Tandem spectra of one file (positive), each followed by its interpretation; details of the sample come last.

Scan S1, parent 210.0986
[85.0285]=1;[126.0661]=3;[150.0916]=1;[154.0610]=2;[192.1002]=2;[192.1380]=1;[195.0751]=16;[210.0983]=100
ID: Ion C8H12N5O2+, likely [M+H]+ of C8H11N5O2; structure open. Observed at 1.6 min.
Possible structures for C8H11N5O2 [M+H]+ (probability): 8-hydroxy-6-imino-1,3,9-trimethylpurin-2-one, Cn1c(=N)c2nc(O)n(C)c2n(C)c1=O 8% | 2-amino-6-methoxy-7,9-dimethylpurin-8-one, COc1nc(N)nc2c1n(C)c(=O)n2C 6% | 8-Aminocaffeine, Cn1c(=O)c2c(nc(N)n2C)n(C)c1=O 4% | Cn1c(=O)c2c(nc(O)n2C)n(C)c1=N (in silico) 3% | something else 79%

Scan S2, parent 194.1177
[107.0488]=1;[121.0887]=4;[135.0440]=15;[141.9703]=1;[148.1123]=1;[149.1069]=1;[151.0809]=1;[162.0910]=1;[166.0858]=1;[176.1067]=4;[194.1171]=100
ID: Ion C11H16NO2+, likely [M+H]+ of C11H15NO2; structure open. Observed at 1.7 min.
Possible structures for C11H15NO2 [M+H]+ (probability): 2-phenyl-2-(propylamino)acetic acid, CCCNC(C(=O)O)c1ccccc1 11% | 2-phenyl-2-(trimethylazaniumyl)acetate, C[N+](C)(C)C(C(=O)[O-])c1ccccc1 7% | something else 82%

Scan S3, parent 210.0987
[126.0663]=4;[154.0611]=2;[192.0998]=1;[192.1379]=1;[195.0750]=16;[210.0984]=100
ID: Ion C8H12N5O2+, likely [M+H]+ of C8H11N5O2; structure open. Observed at 1.7 min.
Possible structures for C8H11N5O2 [M+H]+ (probability): 8-hydroxy-6-imino-1,3,9-trimethylpurin-2-one, Cn1c(=N)c2nc(O)n(C)c2n(C)c1=O 8% | 2-amino-6-methoxy-7,9-dimethylpurin-8-one, COc1nc(N)nc2c1n(C)c(=O)n2C 6% | 8-Aminocaffeine, Cn1c(=O)c2c(nc(N)n2C)n(C)c1=O 4% | Cn1c(=O)c2c(nc(O)n2C)n(C)c1=N (in silico) 3% | something else 79%

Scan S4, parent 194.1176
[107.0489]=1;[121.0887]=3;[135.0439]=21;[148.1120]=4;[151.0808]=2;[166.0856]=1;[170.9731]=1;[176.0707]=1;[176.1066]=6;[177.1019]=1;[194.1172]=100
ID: Ion C11H16NO2+, likely [M+H]+ of C11H15NO2; structure open. Observed at 1.8 min.
Possible structures for C11H15NO2 [M+H]+ (probability): 2-phenyl-2-(propylamino)acetic acid, CCCNC(C(=O)O)c1ccccc1 11% | 2-phenyl-2-(trimethylazaniumyl)acetate, C[N+](C)(C)C(C(=O)[O-])c1ccccc1 7% | something else 82%

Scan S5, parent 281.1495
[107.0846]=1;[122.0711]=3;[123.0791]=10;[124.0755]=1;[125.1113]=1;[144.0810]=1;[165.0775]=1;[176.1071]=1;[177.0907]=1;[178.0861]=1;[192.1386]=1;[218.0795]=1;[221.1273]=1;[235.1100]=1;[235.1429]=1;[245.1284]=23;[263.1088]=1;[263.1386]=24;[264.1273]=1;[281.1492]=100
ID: The ion is C14H21N2O4+. Observed at 1.8 min.

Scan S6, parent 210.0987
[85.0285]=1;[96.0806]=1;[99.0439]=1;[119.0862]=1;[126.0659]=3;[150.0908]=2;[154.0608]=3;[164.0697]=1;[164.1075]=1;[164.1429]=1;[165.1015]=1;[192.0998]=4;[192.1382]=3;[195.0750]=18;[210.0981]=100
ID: Ion C8H12N5O2+, likely [M+H]+ of C8H11N5O2; structure open. Observed at 1.8 min.
Possible structures for C8H11N5O2 [M+H]+ (probability): 8-hydroxy-6-imino-1,3,9-trimethylpurin-2-one, Cn1c(=N)c2nc(O)n(C)c2n(C)c1=O 8% | 2-amino-6-methoxy-7,9-dimethylpurin-8-one, COc1nc(N)nc2c1n(C)c(=O)n2C 6% | 8-Aminocaffeine, Cn1c(=O)c2c(nc(N)n2C)n(C)c1=O 4% | Cn1c(=O)c2c(nc(O)n2C)n(C)c1=N (in silico) 3% | something else 79%

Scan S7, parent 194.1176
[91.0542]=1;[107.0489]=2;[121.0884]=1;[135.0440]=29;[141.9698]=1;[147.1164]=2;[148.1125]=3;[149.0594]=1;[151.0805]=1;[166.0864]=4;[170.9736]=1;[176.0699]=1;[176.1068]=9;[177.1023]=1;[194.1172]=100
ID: Ion C11H16NO2+, likely [M+H]+ of C11H15NO2; structure open. Observed at 1.9 min.
Possible structures for C11H15NO2 [M+H]+ (probability): 2-phenyl-2-(propylamino)acetic acid, CCCNC(C(=O)O)c1ccccc1 12% | 2-phenyl-2-(trimethylazaniumyl)acetate, C[N+](C)(C)C(C(=O)[O-])c1ccccc1 7% | something else 81%

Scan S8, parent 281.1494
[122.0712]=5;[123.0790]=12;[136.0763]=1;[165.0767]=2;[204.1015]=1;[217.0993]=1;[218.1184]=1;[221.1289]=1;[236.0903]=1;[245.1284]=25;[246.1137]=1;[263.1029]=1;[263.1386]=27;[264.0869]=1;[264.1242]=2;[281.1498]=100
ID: The ion is C14H21N2O4+. Observed at 1.9 min.

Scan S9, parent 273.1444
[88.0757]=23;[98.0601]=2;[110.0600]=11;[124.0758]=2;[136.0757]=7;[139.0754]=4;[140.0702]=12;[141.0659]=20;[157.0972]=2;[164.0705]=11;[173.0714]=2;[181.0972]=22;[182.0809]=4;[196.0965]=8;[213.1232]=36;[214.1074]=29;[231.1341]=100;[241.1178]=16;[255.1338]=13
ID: The ion is C12H21N2O5+. Observed at 2.0 min.

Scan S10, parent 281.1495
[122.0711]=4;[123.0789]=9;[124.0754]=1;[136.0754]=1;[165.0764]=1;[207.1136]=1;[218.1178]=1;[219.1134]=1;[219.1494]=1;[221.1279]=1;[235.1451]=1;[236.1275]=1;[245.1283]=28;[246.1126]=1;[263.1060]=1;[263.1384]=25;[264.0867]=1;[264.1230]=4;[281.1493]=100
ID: The ion is C14H21N2O4+. Observed at 2.0 min.

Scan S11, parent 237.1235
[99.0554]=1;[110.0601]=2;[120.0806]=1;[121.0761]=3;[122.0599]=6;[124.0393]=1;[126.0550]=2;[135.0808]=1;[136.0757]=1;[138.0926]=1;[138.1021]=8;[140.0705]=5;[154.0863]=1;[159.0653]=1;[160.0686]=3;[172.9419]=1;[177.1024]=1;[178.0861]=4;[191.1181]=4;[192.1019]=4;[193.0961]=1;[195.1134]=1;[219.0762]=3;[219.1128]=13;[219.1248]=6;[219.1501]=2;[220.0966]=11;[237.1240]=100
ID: The ion is C12H17N2O3+. Observed at 2.1 min.

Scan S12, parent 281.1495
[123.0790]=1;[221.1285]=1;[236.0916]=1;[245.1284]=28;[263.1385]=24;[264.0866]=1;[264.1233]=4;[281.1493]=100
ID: The ion is C14H21N2O4+. Observed at 2.1 min.
Possible structures for C14H20N2O4 [M+H]+ (probability): NCCCC(NC(Cc1ccccc1)C(=O)O)C(=O)O 16% | 2,5-bis(propylamino)terephthalic acid, CCCNc1cc(C(=O)O)c(NCCC)cc1C(=O)O 9% | something else 75%

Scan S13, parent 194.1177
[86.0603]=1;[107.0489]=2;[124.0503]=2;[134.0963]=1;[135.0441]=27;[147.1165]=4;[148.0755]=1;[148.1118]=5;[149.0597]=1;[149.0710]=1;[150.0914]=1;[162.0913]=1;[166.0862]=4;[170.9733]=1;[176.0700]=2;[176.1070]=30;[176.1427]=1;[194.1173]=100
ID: Ion C11H16NO2+, likely [M+H]+ of C11H15NO2; structure open. Observed at 2.2 min.
Possible structures for C11H15NO2 [M+H]+ (probability): 2-phenyl-2-(propylamino)acetic acid, CCCNC(C(=O)O)c1ccccc1 12% | 2-phenyl-2-(trimethylazaniumyl)acetate, C[N+](C)(C)C(C(=O)[O-])c1ccccc1 7% | something else 81%

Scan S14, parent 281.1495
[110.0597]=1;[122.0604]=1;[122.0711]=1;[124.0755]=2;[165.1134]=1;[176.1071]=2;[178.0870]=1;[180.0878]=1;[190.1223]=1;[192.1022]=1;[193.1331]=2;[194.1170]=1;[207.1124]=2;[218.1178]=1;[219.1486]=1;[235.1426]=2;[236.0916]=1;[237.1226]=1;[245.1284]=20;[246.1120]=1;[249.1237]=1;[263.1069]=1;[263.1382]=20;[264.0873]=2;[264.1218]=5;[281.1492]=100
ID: The ion is C14H21N2O4+. Observed at 2.2 min.
Possible structures for C14H20N2O4 [M+H]+ (probability): NCCCC(NC(Cc1ccccc1)C(=O)O)C(=O)O 16% | 2,5-bis(propylamino)terephthalic acid, CCCNc1cc(C(=O)O)c(NCCC)cc1C(=O)O 9% | something else 75%

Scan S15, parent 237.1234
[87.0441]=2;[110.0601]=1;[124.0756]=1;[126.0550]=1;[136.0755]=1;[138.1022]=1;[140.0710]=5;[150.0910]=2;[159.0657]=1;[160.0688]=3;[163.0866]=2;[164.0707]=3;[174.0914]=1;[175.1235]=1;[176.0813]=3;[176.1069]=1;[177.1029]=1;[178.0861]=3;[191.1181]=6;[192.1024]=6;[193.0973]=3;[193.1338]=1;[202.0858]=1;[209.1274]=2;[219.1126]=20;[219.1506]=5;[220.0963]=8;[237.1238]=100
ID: The ion is C12H17N2O3+. Observed at 2.2 min.

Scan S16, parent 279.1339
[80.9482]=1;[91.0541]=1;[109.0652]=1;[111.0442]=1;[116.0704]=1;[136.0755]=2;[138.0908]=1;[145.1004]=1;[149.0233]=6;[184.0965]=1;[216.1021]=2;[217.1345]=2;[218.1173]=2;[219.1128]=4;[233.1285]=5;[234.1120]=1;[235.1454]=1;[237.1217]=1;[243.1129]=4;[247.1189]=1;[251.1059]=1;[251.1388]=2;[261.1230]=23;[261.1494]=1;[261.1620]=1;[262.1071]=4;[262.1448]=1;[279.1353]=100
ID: Ion C14H19N2O4+, likely [M+H]+ of C14H18N2O4; structure open. Observed at 2.2 min.

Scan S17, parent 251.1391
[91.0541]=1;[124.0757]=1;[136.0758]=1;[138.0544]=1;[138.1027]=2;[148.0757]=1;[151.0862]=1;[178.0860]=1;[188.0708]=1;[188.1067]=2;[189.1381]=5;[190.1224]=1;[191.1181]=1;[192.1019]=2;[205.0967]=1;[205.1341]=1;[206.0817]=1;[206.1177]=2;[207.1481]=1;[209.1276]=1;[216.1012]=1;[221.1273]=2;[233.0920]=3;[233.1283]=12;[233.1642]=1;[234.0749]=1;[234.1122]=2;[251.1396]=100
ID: The ion is C13H19N2O3+. Observed at 2.2 min.

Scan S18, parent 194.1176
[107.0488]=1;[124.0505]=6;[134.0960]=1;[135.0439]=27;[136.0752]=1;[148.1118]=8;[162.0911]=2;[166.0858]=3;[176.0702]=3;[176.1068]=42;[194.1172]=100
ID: Ion C11H16NO2+, likely [M+H]+ of C11H15NO2; structure open. Observed at 2.2 min.

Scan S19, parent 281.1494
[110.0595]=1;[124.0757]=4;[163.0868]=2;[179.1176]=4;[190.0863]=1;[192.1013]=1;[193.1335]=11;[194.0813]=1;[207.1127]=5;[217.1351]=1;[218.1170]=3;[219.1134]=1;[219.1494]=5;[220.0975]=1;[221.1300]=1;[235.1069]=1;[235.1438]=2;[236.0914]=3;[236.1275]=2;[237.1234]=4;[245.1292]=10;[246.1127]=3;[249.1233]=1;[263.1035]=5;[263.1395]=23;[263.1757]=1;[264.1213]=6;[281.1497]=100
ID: The ion is C14H21N2O4+. Observed at 2.3 min.

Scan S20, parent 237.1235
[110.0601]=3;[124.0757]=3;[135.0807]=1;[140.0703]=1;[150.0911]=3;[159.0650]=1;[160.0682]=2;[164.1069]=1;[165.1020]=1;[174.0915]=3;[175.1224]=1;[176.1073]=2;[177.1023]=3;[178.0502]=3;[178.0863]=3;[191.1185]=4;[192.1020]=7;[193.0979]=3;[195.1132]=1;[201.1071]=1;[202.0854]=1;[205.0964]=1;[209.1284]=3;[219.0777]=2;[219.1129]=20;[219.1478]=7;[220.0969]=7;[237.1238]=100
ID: The ion is C12H17N2O3+. Observed at 2.3 min.

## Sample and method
Source given for the study: environmental samples
Mass spectrometer: Q Exactive
Study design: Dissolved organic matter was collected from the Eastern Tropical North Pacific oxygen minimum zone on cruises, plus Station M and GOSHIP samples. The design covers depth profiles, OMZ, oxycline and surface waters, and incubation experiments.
Extract: solid phase extraction (PPL), methanol
Method: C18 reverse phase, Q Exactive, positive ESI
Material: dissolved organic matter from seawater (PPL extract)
Data set: Lab ETNP 2017 and 2018
